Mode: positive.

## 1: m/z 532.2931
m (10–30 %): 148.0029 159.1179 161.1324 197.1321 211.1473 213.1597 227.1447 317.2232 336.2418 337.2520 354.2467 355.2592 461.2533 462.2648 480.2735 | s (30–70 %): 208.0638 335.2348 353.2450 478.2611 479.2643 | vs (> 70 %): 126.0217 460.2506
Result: Ion C26H46NO8S+, likely [M+H]+ of C26H45NO8S; structure open. Class: Steroids and steroid derivatives. It comes off at 2.2 min.
Possible structures for C26H45NO8S [M+H]+ (probability): CC(CCC(=O)NCCS(=O)(=O)O)C1CCC2C3C(O)CC4C(O)C(O)CCC4(C)C3CC(O)C12C, p=0.05; CC(CCC(=O)NCCS(=O)(=O)O)C1CCC2C3C(O)C(O)C4CC(O)CCC4(C)C3CC(O)C12C (in silico), p=0.04; CC(CCC(=O)NCCS(=O)(=O)O)C1CCC2(O)C3C(O)CC4CC(O)CC(O)C4(C)C3CCC12C, p=0.04; something else, p=0.87
Fragment ions: 126.0217: C2H8NO3S+; 161.1324: C12H17+; 197.1321: C15H17+; 208.0638: C7H14NO4S+; 211.1473: C16H19+; 337.2520: C24H33O+ (loss of C2H13NO7S); 460.2506: C26H38NO4S+ (loss of H8O4); 478.2611: C26H40NO5S+ (loss of 3 H2O)

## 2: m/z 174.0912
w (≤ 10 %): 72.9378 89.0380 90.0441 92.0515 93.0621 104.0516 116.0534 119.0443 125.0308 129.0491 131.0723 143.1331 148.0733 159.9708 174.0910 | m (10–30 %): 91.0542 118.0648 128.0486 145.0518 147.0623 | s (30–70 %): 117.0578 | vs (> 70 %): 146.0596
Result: Ion C11H12NO+, likely [M+H]+ of C11H11NO; structure open. It comes off at 2.3 min.
Possible structures for C11H11NO [M+H]+ (probability): 8-ethoxyquinoline, CCOc1cccc2cccnc12, p=0.18; something else, p=0.82
Fragment ions: 89.0380: C7H5+ (loss of C4H7NO); 91.0542: C7H7+ (loss of C4H5NO); 117.0578: C8H7N+•; 118.0648: C8H8N+ (loss of C3H4O); 128.0486: C9H6N+ (loss of C2H6O); 145.0518: C9H7NO+•; 146.0596: C9H8NO+ (loss of C2H4); 174.0910: C11H12NO+ precursor

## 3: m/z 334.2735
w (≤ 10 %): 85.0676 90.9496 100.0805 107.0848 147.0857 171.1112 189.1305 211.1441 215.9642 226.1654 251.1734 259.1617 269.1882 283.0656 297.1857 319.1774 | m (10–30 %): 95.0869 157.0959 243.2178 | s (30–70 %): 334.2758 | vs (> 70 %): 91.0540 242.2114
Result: The ion is C21H36NO2+. It comes off at 2.5 min.
Fragment ions: 91.0540: C7H7+; 107.0848: C8H11+; 242.2114: C14H28NO2+ (loss of C7H8); 334.2758: C21H36NO2+ precursor

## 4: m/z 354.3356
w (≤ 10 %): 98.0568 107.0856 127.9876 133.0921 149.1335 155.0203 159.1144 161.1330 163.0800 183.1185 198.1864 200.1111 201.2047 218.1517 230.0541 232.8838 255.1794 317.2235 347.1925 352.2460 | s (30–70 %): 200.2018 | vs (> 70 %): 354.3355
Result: The ion is C22H44NO2+. It comes off at 2.5 min.
Fragment ions: 107.0856: C8H11+; 161.1330: C12H17+ (loss of C10H27NO2); 200.2018: C12H26NO+ (loss of C10H18O); 354.3355: C22H44NO2+ precursor

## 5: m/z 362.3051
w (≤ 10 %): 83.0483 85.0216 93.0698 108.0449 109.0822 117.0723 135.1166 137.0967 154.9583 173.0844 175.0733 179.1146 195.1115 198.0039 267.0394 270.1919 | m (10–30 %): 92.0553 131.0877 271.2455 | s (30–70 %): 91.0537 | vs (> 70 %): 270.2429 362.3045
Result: The ion is C23H40NO2+. It comes off at 2.8 min.
Fragment ions: 83.0483: C5H7O+; 91.0537: C7H7+; 93.0698: C7H9+; 108.0449: C6H6NO+; 135.1166: C10H15+; 137.0967: C9H13O+; 270.2429: C16H32NO2+ (loss of C7H8); 362.3045: C23H40NO2+ precursor

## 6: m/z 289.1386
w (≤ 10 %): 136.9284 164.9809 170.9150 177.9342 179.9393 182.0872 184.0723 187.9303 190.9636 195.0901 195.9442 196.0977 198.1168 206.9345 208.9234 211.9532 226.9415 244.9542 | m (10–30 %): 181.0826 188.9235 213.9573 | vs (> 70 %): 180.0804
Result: Unknown. It comes off at 4.3 min.

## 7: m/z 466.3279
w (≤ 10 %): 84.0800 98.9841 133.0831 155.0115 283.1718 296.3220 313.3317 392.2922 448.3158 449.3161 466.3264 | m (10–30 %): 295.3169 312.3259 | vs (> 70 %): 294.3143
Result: LPE O-18:1, C23H48NO6P, [M+H]+ (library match). The chain is known only by its carbons and double bonds. (ether lysophosphatidylethanolamine). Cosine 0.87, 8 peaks. It comes off at 4.5 min.
Fragment ions: 294.3143: C20H40N+ (loss of C3H9O6P); 312.3259: C20H42NO+ (loss of C3H7O5P); 392.2922: C20H43NO4P+ (loss of C3H6O2); 466.3264: C23H49NO6P+ precursor

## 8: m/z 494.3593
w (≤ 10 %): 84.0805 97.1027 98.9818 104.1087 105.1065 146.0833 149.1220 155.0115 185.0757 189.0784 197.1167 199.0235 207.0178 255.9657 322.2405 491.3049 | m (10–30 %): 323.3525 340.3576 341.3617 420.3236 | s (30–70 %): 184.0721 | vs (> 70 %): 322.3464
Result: Ion C25H53NO6P+, likely [M+H]+ of C25H52NO6P; structure open. Class: Glycerophospholipids. It comes off at 5.3 min.
Fragment ions: 84.0805: C5H10N+; 197.1167: C11H17O3+; 322.3464: C22H44N+ (loss of C3H9O6P); 340.3576: C22H46NO+ (loss of C3H7O5P); 420.3236: C22H47NO4P+ (loss of C3H6O2)

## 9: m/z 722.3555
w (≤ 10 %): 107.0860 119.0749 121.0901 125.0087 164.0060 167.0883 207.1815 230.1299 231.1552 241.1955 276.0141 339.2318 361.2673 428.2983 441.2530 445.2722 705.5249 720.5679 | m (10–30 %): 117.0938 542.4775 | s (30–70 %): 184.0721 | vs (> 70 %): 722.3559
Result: Formula only (level 4): C39H44FN9O4, [M+H]+. It comes off at 6.9 min.
Fragment ions: 207.1815: C8H23N4O2+; 230.1299: C10H17FN3O2+; 361.2673: C14H33N8O3+; 722.3559: C39H45FN9O4+ precursor

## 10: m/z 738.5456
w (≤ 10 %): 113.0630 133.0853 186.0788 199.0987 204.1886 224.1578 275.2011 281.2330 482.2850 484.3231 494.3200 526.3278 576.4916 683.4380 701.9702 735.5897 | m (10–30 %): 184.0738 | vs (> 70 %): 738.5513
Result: Lipid: PC O-34:5 (C42H76NO7P, [M+H]+). It comes off at 7.5 min.
Fragment ions: 184.0738: C5H15NO4P+; 199.0987: C13H13NO+•; 275.2011: C18H27O2+; 526.3278: C28H49NO6P+; 738.5513: C42H77NO7P+ precursor

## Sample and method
Organism: Mus musculus
Mass spectrometer: impact
Run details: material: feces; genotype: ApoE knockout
Title: ApoE-Knockout Mice Hypoxia Antibiotics
